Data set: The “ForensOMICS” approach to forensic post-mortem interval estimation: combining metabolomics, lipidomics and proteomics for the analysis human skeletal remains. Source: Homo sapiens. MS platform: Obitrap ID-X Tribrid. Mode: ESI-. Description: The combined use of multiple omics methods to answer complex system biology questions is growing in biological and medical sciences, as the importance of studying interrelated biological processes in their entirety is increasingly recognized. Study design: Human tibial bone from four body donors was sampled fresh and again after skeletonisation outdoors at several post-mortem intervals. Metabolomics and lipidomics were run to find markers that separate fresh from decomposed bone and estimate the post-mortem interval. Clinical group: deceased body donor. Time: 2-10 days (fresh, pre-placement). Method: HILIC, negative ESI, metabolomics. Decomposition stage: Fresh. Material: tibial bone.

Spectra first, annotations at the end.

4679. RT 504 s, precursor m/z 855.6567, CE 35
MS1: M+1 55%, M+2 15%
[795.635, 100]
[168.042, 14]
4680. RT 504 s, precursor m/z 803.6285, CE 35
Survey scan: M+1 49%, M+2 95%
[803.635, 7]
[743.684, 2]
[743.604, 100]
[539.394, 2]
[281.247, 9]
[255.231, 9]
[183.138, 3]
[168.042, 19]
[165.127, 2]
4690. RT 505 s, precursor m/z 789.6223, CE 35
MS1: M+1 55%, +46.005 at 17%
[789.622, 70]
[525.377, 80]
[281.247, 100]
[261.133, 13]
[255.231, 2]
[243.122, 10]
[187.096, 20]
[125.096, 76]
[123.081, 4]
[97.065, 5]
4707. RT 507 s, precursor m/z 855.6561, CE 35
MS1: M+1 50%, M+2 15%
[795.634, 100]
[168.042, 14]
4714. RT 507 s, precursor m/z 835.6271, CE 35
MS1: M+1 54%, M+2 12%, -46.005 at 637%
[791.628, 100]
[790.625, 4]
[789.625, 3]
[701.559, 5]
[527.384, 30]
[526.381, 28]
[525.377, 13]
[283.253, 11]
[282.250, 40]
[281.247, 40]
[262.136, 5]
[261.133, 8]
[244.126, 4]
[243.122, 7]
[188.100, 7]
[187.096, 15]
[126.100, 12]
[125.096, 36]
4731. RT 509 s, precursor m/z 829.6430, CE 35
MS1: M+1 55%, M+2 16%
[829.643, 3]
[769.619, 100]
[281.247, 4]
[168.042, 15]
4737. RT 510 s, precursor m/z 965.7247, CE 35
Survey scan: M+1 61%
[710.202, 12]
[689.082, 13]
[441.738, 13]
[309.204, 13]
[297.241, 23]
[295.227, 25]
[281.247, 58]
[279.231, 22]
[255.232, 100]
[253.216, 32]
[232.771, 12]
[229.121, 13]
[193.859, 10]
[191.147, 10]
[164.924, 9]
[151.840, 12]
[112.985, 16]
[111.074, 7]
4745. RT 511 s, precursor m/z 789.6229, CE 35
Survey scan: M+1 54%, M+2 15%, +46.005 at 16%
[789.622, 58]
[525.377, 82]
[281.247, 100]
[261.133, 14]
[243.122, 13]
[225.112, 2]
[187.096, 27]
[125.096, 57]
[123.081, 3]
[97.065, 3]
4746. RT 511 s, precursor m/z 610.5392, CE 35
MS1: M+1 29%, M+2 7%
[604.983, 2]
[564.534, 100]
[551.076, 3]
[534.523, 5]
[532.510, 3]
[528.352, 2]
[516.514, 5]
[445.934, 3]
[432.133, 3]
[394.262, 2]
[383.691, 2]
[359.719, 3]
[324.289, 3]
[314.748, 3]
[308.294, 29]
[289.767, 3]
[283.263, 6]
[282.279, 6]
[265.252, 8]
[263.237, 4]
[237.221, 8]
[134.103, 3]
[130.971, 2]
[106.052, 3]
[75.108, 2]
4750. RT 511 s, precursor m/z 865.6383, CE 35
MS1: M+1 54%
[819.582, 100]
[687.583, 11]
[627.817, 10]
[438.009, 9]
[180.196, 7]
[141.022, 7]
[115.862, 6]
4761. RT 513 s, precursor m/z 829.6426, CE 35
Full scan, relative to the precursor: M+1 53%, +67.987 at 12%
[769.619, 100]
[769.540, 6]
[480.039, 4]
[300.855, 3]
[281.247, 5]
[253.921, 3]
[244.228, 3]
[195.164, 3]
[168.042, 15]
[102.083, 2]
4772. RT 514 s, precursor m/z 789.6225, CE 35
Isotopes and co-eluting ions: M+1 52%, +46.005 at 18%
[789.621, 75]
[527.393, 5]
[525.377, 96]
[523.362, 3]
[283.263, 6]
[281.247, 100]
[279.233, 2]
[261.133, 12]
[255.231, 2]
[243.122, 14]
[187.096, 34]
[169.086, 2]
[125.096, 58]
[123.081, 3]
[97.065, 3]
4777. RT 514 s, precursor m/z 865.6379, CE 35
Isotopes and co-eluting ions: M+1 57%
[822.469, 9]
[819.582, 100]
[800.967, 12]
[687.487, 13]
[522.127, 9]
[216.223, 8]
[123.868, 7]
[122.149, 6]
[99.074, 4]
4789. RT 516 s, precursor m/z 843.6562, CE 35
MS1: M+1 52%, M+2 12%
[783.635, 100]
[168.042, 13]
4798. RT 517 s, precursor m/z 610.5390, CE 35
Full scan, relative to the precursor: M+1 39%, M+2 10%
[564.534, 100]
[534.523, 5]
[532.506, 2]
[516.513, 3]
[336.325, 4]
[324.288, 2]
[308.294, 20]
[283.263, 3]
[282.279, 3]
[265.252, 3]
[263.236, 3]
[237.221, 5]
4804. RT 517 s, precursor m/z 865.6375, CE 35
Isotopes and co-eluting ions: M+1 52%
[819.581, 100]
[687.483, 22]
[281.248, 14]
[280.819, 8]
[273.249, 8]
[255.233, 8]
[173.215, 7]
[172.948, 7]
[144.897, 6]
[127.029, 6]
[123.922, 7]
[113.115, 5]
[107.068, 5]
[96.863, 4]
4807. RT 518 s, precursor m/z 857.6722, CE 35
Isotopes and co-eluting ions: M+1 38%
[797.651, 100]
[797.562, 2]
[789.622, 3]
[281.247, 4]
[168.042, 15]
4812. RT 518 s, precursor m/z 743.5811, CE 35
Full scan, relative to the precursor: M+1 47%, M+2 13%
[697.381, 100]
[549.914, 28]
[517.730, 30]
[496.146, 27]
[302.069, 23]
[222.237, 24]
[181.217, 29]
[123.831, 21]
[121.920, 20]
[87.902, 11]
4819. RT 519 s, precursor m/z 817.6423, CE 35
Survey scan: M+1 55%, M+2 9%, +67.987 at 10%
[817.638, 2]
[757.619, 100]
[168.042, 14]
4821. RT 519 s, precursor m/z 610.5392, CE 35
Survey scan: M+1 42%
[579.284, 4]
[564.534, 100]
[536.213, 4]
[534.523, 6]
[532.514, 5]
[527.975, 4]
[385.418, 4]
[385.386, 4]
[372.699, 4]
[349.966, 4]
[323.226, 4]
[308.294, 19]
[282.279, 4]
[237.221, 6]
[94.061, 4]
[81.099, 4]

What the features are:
4679 (855.6567): Likely formula C47H91N2O6P ([M+HCOO]-, ion C48H92N2O8P-). Class: Sphingolipids.
Assigned peaks: 795.635 = C46H88N2O6P-; 168.042 = C4H11NO4P-
4680 (803.6285): [M+HCOO]- of SM 38:1;O2, C43H87N2O6P (rule-based lipid annotation).
Assigned peaks: 743.604 = C42H84N2O6P-; 281.247 = C18H33O2-; 255.231 = C16H31O2-; 168.042 = C4H11NO4P-
4690 (789.6223): Ion formula probably C48H85O8-.
Assigned peaks: 789.622 = C48H85O8- precursor; 525.377 = C30H53O7-; 281.247 = C18H33O2-; 261.133 = C12H21O6-; 243.122 = C12H19O5-; 187.096 = C9H15O4-; 125.096 = C8H13O-; 97.065 = C6H9O-
4707 (855.6561): Likely formula C47H91N2O6P ([M+HCOO]-, ion C48H92N2O8P-). Class: Sphingolipids.
Assigned peaks: 795.634 = C46H88N2O6P-; 168.042 = C4H11NO4P-
4714 (835.6271): Ion formula C49H87O10-; adduct and structure open. Class: Glycerolipids.
Assigned peaks: 791.628 = C48H87O8-; 701.559 = C40H77O9-; 525.377 = C30H53O7-; 281.247 = C18H33O2-; 261.133 = C12H21O6-; 243.122 = C12H19O5-; 187.096 = C9H15O4-; 125.096 = C8H13O-
4731 (829.6430): Lipid: SM 40:2;O2 (C45H89N2O6P, [M+HCOO]-). Only the total of carbons and double bonds is known.
Assigned peaks: 829.643 = C46H90N2O8P- precursor; 769.619 = C44H86N2O6P-; 168.042 = C4H11NO4P-
4737 (965.7247): Not annotated.
4745 (789.6229): Ion formula probably C48H85O8-.
Assigned peaks: 789.622 = C48H85O8- precursor; 525.377 = C30H53O7-; 281.247 = C18H33O2-; 261.133 = C12H21O6-; 243.122 = C12H19O5-; 187.096 = C9H15O4-; 125.096 = C8H13O-
4746 (610.5392): Ion formula C37H72NO5-; adduct and structure open. Class: Sphingolipids.
Assigned peaks: 564.534 = C36H70NO3-; 534.523 = C35H68NO2-; 516.514 = C35H66NO-; 308.294 = C20H38NO-; 283.263 = C18H35O2-; 282.279 = C18H36NO-; 265.252 = C18H33O-; 237.221 = C16H29O-
4750 (865.6383): Ion formula C47H91N2NaO8P-; adduct and structure open. This ion alone may not settle the call.
Assigned peaks: 819.582 = C46H85NaO8P-
4761 (829.6426): Fragments are those of a sphingomyelin. Mass fits SM 40:2;O2, C45H89N2O6P, as [M+HCOO]-.
Assigned peaks: 769.619 = C44H86N2O6P-; 281.247 = C18H33O2-; 168.042 = C4H11NO4P-
4772 (789.6225): Ion formula probably C48H85O8-.
Assigned peaks: 789.621 = C48H85O8- precursor; 527.393 = C30H55O7-; 525.377 = C30H53O7-; 283.263 = C18H35O2-; 281.247 = C18H33O2-; 261.133 = C12H21O6-; 243.122 = C12H19O5-; 187.096 = C9H15O4-; 125.096 = C8H13O-
4777 (865.6379): Ion formula C47H91N2NaO8P-; adduct and structure open. This ion alone may not settle the call.
Assigned peaks: 819.582 = C46H85NaO8P-
4789 (843.6562): [M+HCOO]- of SM 41:2;O2, C46H91N2O6P.
Assigned peaks: 783.635 = C45H88N2O6P-; 168.042 = C4H11NO4P-
4798 (610.5390): Ion formula C37H72NO5-; adduct and structure open.
Assigned peaks: 564.534 = C36H70NO3-; 534.523 = C35H68NO2-; 308.294 = C20H38NO-; 237.221 = C16H29O-
4804 (865.6375): Ion formula C47H91N2NaO8P-; adduct and structure open. This ion alone may not settle the call.
Assigned peaks: 819.581 = C46H85NaO8P-; 281.248 = C18H33O2-; 255.233 = C16H31O2-; 172.948 = CH2O8P-
4807 (857.6722): SM 42:2;O2, C47H93N2O6P, [M+HCOO]-; sphingomyelin by its class-specific fragments.
Assigned peaks: 797.651 = C46H90N2O6P-; 168.042 = C4H11NO4P-
4812 (743.5811): No confident match or formula.
4819 (817.6423): [M+HCOO]- of SM 39:1;O2, C44H89N2O6P.
Assigned peaks: 817.638 = C45H90N2O8P- precursor; 757.619 = C43H86N2O6P-; 168.042 = C4H11NO4P-
4821 (610.5392): Ion formula C37H72NO5-; adduct and structure open. Class: Sphingolipids.
Assigned peaks: 564.534 = C36H70NO3-; 534.523 = C35H68NO2-; 308.294 = C20H38NO-; 282.279 = C18H36NO-; 237.221 = C16H29O-
